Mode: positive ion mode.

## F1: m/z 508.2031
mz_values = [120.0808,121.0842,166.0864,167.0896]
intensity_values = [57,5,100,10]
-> Level 4: C21H34NO13+. RT 0.5 min.
Peak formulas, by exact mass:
166.0864 C9H12NO2+

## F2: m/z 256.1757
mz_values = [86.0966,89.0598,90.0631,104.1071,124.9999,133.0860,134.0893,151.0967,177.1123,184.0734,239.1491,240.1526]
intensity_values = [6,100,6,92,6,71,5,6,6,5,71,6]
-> Composition C10H26NO6+; not identified further. Likely class: Organooxygen compounds. RT 0.8 min.
Peak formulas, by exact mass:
89.0598 C4H9O2+
133.0860 C6H13O3+
151.0967 C6H15O4+
177.1123 C8H17O4+ loss of C2H9NO2
239.1491 C10H23O6+ loss of NH3

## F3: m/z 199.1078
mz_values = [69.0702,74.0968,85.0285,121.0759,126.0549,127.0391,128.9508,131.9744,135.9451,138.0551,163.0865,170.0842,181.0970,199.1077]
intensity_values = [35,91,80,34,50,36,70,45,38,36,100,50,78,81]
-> Composition C9H15N2O3+; not identified further. RT 2.3 min.
Peak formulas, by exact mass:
69.0702 C5H9+
74.0968 C4H12N+
85.0285 C4H5O2+
121.0759 C7H9N2+ loss of C2H6O3
126.0549 C6H8NO2+ loss of C3H7NO
127.0391 C6H7O3+ loss of C3H8N2
138.0551 C7H8NO2+ loss of C2H7NO
163.0865 C9H11N2O+ loss of 2 H2O
181.0970 C9H13N2O2+ loss of H2O
199.1077 C9H15N2O3+ precursor

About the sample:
Source: Homo sapiens
Acquired on: Q Exactive
Run details: material: human milk
